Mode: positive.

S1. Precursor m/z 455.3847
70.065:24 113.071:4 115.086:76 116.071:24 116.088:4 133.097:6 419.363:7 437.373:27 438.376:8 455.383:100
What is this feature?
Ion C26H51N2O4+, likely [M+H]+ of C26H50N2O4; structure open. (p = 0.91). Eluted at 685 s.
Peak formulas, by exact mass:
455.383 C26H51N2O4+ precursor
437.373 C26H49N2O3+ loss of H2O
419.363 C26H47N2O2+ loss of 2 H2O
133.097 C5H13N2O2+
116.071 C5H10NO2+
115.086 C5H11N2O+
113.071 C5H9N2O+
70.065 C4H8N+

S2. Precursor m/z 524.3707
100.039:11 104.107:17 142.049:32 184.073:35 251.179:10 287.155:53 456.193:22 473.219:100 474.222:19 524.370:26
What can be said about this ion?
Fragments are those of a lysophosphatidylcholine. Mass fits LPC 18:0, C26H54NO7P, as [M+H]+. The spectrum gives chain length, not branching or attachment site. Eluted at 688 s.
Peak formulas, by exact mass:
524.370 C26H55NO7P+ precursor
251.179 C19H23+
184.073 C5H15NO4P+
142.049 C6H8NO3+
104.107 C5H14NO+
100.039 C4H6NO2+

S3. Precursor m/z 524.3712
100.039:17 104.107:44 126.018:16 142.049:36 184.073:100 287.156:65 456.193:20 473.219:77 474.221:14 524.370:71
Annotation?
Fragments are those of a lysophosphatidylcholine. Mass fits LPC 18:0, C26H54NO7P, as [M+H]+. Eluted at 684 s.
Peak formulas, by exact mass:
524.370 C26H55NO7P+ precursor
142.049 C6H8NO3+
126.018 C5H4NO3+
104.107 C5H14NO+
100.039 C4H6NO2+

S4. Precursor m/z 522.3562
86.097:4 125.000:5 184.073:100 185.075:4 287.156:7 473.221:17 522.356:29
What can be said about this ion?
The ion is C26H53NO7P+. Likely class: Glycerophospholipids. (p = 1.00). Eluted at 593 s.
Peak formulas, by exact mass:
522.356 C26H53NO7P+ precursor
125.000 C2H6O4P+
86.097 C5H12N+

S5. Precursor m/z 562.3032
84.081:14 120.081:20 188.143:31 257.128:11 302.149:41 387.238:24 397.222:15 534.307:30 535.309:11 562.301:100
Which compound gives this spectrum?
Ion C31H40N5O5+, likely [M+H]+ of C31H39N5O5; structure open. Likely class: Carboxylic acids and derivatives. (p = 0.93). Eluted at 475 s.
Peak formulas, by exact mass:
562.301 C31H40N5O5+ precursor
534.307 C30H40N5O4+ loss of CO
257.128 C15H17N2O2+
188.143 C13H18N+
120.081 C8H10N+
84.081 C5H10N+

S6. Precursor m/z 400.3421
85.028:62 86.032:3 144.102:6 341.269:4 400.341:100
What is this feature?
The ion is C23H46NO4+. Likely class: Fatty Acyls. (p = 1.00). Eluted at 695 s.
Peak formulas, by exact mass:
400.341 C23H46NO4+ precursor
341.269 C20H37O4+ loss of C3H9N
144.102 C7H14NO2+
85.028 C4H5O2+

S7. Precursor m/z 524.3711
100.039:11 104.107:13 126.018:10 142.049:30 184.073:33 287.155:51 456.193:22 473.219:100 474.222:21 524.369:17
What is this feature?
lysophosphatidylcholine; LPC 18:0; C26H54NO7P; [M+H]+. Eluted at 671 s.
Peak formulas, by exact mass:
524.369 C26H55NO7P+ precursor
184.073 C5H15NO4P+
142.049 C6H8NO3+
126.018 C5H4NO3+
104.107 C5H14NO+
100.039 C4H6NO2+

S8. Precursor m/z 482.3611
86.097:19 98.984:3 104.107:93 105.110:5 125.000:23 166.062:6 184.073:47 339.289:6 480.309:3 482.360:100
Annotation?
C24H52NO6P, seen as [M+H]+: LPC O-16:0. (ether lysophosphatidylcholine). Eluted at 614 s.
Peak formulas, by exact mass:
482.360 C24H53NO6P+ precursor
125.000 C2H6O4P+
104.107 C5H14NO+
98.984 H4O4P+
86.097 C5H12N+

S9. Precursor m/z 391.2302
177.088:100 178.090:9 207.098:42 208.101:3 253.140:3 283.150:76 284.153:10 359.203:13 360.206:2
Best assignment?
[M+H]+, C15H30N6O6, COCN(COC)c1nc(N(COC)COC)nc(N(COC)COC)n1, Hexa(methoxymethyl)melamine [level 2]. Belongs to Organic nitrogen compounds > Organonitrogen compounds. Eluted at 396 s.
Peak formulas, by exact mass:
359.203 C14H27N6O5+ loss of CH4O

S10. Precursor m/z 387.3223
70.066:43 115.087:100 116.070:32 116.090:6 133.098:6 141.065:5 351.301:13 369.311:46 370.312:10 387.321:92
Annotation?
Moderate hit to 3-hydroxyhexadecanoyl ornithine, CCCCCCCCCCCCCC(O)CC(=O)NC(CCCN)C(=O)O; C21H42N2O4 as [M+H]+. The formula is firmer than the structure. Alternative with the same formula: (3-hydroxypentadecanoyl)lysine. Eluted at 513 s.
Peak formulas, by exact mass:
387.321 C21H43N2O4+ precursor
369.311 C21H41N2O3+ loss of H2O
351.301 C21H39N2O2+ loss of 2 H2O
133.098 C5H13N2O2+
116.070 C5H10NO2+
115.087 C5H11N2O+
70.066 C4H8N+

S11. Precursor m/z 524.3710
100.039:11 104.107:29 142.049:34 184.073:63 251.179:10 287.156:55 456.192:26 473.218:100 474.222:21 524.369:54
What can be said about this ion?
lysophosphatidylcholine; LPC 18:0; C26H54NO7P; [M+H]+. The spectrum gives chain length, not branching or attachment site. Eluted at 687 s.
Peak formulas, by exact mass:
524.369 C26H55NO7P+ precursor
251.179 C19H23+
184.073 C5H15NO4P+
142.049 C6H8NO3+
104.107 C5H14NO+
100.039 C4H6NO2+

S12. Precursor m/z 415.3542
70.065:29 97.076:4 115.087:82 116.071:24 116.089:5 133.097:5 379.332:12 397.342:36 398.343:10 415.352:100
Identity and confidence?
Ion C23H47N2O4+, likely [M+H]+ of C23H46N2O4; structure open. Likely class: Carboxylic acids and derivatives. (p = 0.98). Eluted at 577 s.
Candidates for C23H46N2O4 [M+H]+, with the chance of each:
3-hydroxyoctadecanoyl ornithine, CCCCCCCCCCCCCCCC(O)CC(=O)NC(CCCN)C(=O)O, p=26%
CCCCCCC(O)CCCCCCCCCCC(=O)NC(CCCN)C(=O)O (in silico), p=6%
something else, p=68%
Peak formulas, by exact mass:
415.352 C23H47N2O4+ precursor
397.342 C23H45N2O3+ loss of H2O
379.332 C23H43N2O2+ loss of 2 H2O
133.097 C5H13N2O2+
116.071 C5H10NO2+
115.087 C5H11N2O+
97.076 C5H9N2+
70.065 C4H8N+

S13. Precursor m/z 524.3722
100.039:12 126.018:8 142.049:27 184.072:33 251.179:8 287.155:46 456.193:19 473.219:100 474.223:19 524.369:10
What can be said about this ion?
Level 3: LPC 18:0 | C26H54NO7P | [M+H]+. Branching and the place of the chain on the backbone are not determined. Eluted at 649 s.
Peak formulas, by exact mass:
524.369 C26H55NO7P+ precursor
251.179 C19H23+
184.072 C5H15NO4P+
142.049 C6H8NO3+
126.018 C5H4NO3+
100.039 C4H6NO2+

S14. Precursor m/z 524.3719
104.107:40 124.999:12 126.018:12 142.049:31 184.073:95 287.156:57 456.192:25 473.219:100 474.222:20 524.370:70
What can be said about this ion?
LPC 18:0, C26H54NO7P, [M+H]+; lysophosphatidylcholine by its class-specific fragments. Eluted at 680 s.
Peak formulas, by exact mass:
524.370 C26H55NO7P+ precursor
184.073 C5H15NO4P+
142.049 C6H8NO3+
126.018 C5H4NO3+
124.999 C2H6O4P+
104.107 C5H14NO+

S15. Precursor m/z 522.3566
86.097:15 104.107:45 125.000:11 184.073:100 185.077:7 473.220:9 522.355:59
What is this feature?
[M+H]+ of LPC 18:1, C26H52NO7P (rule-based lipid annotation). The chain is known only by its carbons and double bonds. Eluted at 631 s.
Peak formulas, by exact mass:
522.355 C26H53NO7P+ precursor
125.000 C2H6O4P+
104.107 C5H14NO+
86.097 C5H12N+

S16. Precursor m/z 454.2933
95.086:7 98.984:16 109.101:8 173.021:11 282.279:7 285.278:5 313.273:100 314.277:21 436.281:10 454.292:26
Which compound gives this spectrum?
Level 3: LPE 16:0 | C21H44NO7P | [M+H]+. Eluted at 558 s.
Peak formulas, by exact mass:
454.292 C21H45NO7P+ precursor
436.281 C21H43NO6P+ loss of H2O
313.273 C19H37O3+ loss of C2H8NO4P
285.278 C18H37O2+ loss of C3H8NO5P
282.279 C18H36NO+ loss of C3H9O6P
109.101 C8H13+
98.984 H4O4P+
95.086 C7H11+

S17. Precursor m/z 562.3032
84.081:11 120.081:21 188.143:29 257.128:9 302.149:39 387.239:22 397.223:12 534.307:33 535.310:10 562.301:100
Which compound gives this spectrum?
Ion C31H40N5O5+, likely [M+H]+ of C31H39N5O5; structure open. Likely class: Carboxylic acids and derivatives. (p = 0.93). Eluted at 473 s.
Peak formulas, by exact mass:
562.301 C31H40N5O5+ precursor
534.307 C30H40N5O4+ loss of CO
257.128 C15H17N2O2+
188.143 C13H18N+
120.081 C8H10N+
84.081 C5H10N+

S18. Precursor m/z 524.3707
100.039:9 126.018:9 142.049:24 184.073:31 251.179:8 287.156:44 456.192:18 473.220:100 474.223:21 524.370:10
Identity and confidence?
[M+H]+ of LPC 18:0, C26H54NO7P (rule-based lipid annotation). The spectrum gives chain length, not branching or attachment site. Eluted at 654 s.
Peak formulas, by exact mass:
524.370 C26H55NO7P+ precursor
251.179 C19H23+
142.049 C6H8NO3+
126.018 C5H4NO3+
100.039 C4H6NO2+

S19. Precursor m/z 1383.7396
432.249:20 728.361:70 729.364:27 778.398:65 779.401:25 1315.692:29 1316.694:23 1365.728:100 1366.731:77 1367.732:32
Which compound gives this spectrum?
The ion is C66H103N12O20+. Likely class: Peptidomimetics. (p = 0.96). Eluted at 507 s.
Peak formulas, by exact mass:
1365.728 C66H101N12O19+ loss of H2O

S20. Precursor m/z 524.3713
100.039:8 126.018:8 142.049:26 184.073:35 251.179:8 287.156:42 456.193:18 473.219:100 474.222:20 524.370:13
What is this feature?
[M+H]+ of LPC 18:0, C26H54NO7P (rule-based lipid annotation). The spectrum gives chain length, not branching or attachment site. Eluted at 652 s.
Peak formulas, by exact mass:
524.370 C26H55NO7P+ precursor
251.179 C19H23+
142.049 C6H8NO3+
126.018 C5H4NO3+
100.039 C4H6NO2+

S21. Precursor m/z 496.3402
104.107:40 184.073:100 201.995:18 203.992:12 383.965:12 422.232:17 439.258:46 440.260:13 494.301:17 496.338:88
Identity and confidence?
lysophosphatidylcholine; LPC 16:0; C24H50NO7P; [M+H]+. Eluted at 585 s.
Peak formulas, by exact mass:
496.338 C24H51NO7P+ precursor
104.107 C5H14NO+

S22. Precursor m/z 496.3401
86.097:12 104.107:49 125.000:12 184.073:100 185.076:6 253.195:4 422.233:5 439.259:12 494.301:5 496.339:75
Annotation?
Lipid: LPC 16:0 (C24H50NO7P, [M+H]+). Eluted at 582 s.
Peak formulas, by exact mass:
496.339 C24H51NO7P+ precursor
253.195 C19H25+
125.000 C2H6O4P+
104.107 C5H14NO+
86.097 C5H12N+

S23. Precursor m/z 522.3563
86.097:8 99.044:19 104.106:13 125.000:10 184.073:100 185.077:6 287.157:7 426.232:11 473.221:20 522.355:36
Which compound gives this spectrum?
LPC 18:1, C26H52NO7P, [M+H]+; lysophosphatidylcholine by its class-specific fragments. Double-bond position and branching are not determined. Eluted at 603 s.
Peak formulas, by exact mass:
522.355 C26H53NO7P+ precursor
125.000 C2H6O4P+
104.106 C5H14NO+
99.044 C5H7O2+
86.097 C5H12N+

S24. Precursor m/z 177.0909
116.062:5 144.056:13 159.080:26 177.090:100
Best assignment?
Ion C11H13O2+, likely [M+H]+ of C11H12O2; structure open. (p = 0.99). Eluted at 414 s.
Candidates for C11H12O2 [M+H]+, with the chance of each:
4-(4-methoxyphenyl)but-3-en-2-one, COc1ccc(C=CC(C)=O)cc1, p=12%
6-Methoxy-1-tetralone, COc1ccc2c(c1)CCCC2=O, p=4%
something else, p=84%
Peak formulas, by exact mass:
177.090 C11H13O2+ precursor
159.080 C11H11O+ loss of H2O

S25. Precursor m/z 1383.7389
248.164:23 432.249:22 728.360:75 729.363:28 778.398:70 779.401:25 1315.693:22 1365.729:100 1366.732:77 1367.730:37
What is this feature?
The ion is C66H103N12O20+. (p = 0.96). Eluted at 505 s.
Peak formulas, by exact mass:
1365.729 C66H101N12O19+ loss of H2O
248.164 C15H22NO2+

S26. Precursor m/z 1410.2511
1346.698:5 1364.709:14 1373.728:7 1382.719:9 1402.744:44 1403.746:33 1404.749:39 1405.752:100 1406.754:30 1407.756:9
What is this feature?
No confident match or formula. Eluted at 448 s.

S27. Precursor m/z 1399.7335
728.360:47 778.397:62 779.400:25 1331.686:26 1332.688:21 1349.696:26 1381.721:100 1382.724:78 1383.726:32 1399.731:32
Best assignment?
[M+H]+, C66H102N12O21, CC=C(NC(=O)C(NC(=O)CNC(=O)C(C)(O)C(O)C=CC(C)=CC(C)CC)C(C)O)C(=O)NC(C(=O)NC1C(=O)NC(COC)C(=O)NCC(=O)NC(C)C(=O)N(C)C(C(C)O)C(=O)NC(C(OC)c2ccc(O)cc2)C(=O)N2CCCCC2C(=O)OC1C(C)C)C(C)C(C)C(N)=O, papuamide C [level 2]. Belongs to Organic acids and derivatives > Peptidomimetics. Eluted at 503 s.
Peak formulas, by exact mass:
1399.731 C66H103N12O21+ precursor
1381.721 C66H101N12O20+ loss of H2O
1349.696 C65H97N12O19+ loss of CH6O2

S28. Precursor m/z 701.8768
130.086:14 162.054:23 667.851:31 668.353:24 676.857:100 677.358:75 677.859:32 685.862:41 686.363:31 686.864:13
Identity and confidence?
Not annotated. Eluted at 447 s.

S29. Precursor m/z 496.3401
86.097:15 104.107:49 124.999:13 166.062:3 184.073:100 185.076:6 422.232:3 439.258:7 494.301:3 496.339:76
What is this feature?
LPC 16:0, C24H50NO7P, [M+H]+; lysophosphatidylcholine by its class-specific fragments. Eluted at 580 s.
Peak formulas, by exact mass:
496.339 C24H51NO7P+ precursor
124.999 C2H6O4P+
104.107 C5H14NO+
86.097 C5H12N+

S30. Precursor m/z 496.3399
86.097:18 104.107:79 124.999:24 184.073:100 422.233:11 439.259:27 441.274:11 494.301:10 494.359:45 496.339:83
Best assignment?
[M+H]+ of LPC 16:0, C24H50NO7P (rule-based lipid annotation). Eluted at 597 s.
Peak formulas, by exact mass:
496.339 C24H51NO7P+ precursor
124.999 C2H6O4P+
104.107 C5H14NO+
86.097 C5H12N+

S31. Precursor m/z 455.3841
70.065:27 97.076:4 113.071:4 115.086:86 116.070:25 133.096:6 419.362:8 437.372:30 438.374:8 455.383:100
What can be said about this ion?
Ion C26H51N2O4+, likely [M+H]+ of C26H50N2O4; structure open. (p = 0.91). Eluted at 684 s.
Peak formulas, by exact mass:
455.383 C26H51N2O4+ precursor
437.372 C26H49N2O3+ loss of H2O
419.362 C26H47N2O2+ loss of 2 H2O
133.096 C5H13N2O2+
116.070 C5H10NO2+
115.086 C5H11N2O+
113.071 C5H9N2O+
97.076 C5H9N2+
70.065 C4H8N+

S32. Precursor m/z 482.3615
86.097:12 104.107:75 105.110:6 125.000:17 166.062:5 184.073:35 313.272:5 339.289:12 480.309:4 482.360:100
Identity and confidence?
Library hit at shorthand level: LPC O-16:0 | C24H52NO6P | [M+H]+. (ether lysophosphatidylcholine). Eluted at 613 s.
Peak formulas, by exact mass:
482.360 C24H53NO6P+ precursor
166.062 C5H13NO3P+
125.000 C2H6O4P+
104.107 C5H14NO+
86.097 C5H12N+

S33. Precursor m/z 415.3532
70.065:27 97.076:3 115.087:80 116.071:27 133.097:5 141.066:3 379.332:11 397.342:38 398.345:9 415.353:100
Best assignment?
Ion C23H47N2O4+, likely [M+H]+ of C23H46N2O4; structure open. Likely class: Carboxylic acids and derivatives. (p = 0.97). Eluted at 579 s.
Candidates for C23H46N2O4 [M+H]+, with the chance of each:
3-hydroxyoctadecanoyl ornithine, CCCCCCCCCCCCCCCC(O)CC(=O)NC(CCCN)C(=O)O, p=26%
CCCCCCC(O)CCCCCCCCCCC(=O)NC(CCCN)C(=O)O (in silico), p=6%
something else, p=68%
Peak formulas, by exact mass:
415.353 C23H47N2O4+ precursor
397.342 C23H45N2O3+ loss of H2O
379.332 C23H43N2O2+ loss of 2 H2O
133.097 C5H13N2O2+
116.071 C5H10NO2+
115.087 C5H11N2O+
70.065 C4H8N+

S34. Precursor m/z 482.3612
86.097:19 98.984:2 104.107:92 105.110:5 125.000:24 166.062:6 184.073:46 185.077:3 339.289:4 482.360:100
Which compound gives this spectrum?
LPC O-16:0, C24H52NO6P, [M+H]+ (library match). Compound class: ether lysophosphatidylcholine. Eluted at 618 s.
Peak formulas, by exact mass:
482.360 C24H53NO6P+ precursor
125.000 C2H6O4P+
104.107 C5H14NO+
98.984 H4O4P+
86.097 C5H12N+

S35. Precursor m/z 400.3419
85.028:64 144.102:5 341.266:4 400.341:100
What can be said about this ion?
The ion is C23H46NO4+. Likely class: Fatty Acyls. (p = 1.00). Eluted at 694 s.
Peak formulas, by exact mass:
400.341 C23H46NO4+ precursor
341.266 C20H37O4+ loss of C3H9N
144.102 C7H14NO2+
85.028 C4H5O2+

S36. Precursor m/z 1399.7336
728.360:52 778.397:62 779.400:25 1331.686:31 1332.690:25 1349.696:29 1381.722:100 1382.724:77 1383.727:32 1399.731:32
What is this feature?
Neutral formula C66H102N12O21 ([M+H]+); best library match papuamide C, SMILES CC=C(NC(=O)C(NC(=O)CNC(=O)C(C)(O)C(O)C=CC(C)=CC(C)CC)C(C)O)C(=O)NC(C(=O)NC1C(=O)NC(COC)C(=O)NCC(=O)NC(C)C(=O)N(C)C(C(C)O)C(=O)NC(C(OC)c2ccc(O)cc2)C(=O)N2CCCCC2C(=O)OC1C(C)C)C(C)C(C)C(N)=O. Belongs to Organic acids and derivatives / Peptidomimetics. Eluted at 500 s.
Peak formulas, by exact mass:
1399.731 C66H103N12O21+ precursor
1381.722 C66H101N12O20+ loss of H2O
1349.696 C65H97N12O19+ loss of CH6O2

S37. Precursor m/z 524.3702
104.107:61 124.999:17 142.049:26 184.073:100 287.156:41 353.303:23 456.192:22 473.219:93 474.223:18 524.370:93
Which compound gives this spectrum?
Fragments are those of a lysophosphatidylcholine. Mass fits LPC 18:0, C26H54NO7P, as [M+H]+. Branching and the place of the chain on the backbone are not determined. Eluted at 717 s.
Peak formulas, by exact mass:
524.370 C26H55NO7P+ precursor
353.303 C22H41O3+ loss of C4H14NO4P
184.073 C5H15NO4P+
142.049 C6H8NO3+
124.999 C2H6O4P+
104.107 C5H14NO+

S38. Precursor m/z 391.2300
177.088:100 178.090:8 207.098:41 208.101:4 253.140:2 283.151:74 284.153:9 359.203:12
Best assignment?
C15H30N6O6, seen as [M+H]+. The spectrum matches Hexa(methoxymethyl)melamine, COCN(COC)c1nc(N(COC)COC)nc(N(COC)COC)n1 (MSI level 2). A positional isomer or stereoisomer could give the same spectrum. Compound class: Organic nitrogen compounds / Organonitrogen compounds. Eluted at 394 s.
Peak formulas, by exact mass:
359.203 C14H27N6O5+ loss of CH4O

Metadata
Species: Corallistidae (sponge)
Sample: extract: dichloromethane-methanol (1:1); material: frozen sponge tissue; setting: Solomon Islands; method: C18 reversed phase, positive ESI, Bruker ImpactII Qq-TOF
Dataset: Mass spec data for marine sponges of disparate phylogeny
Keywords: Marine sponge, Natural products
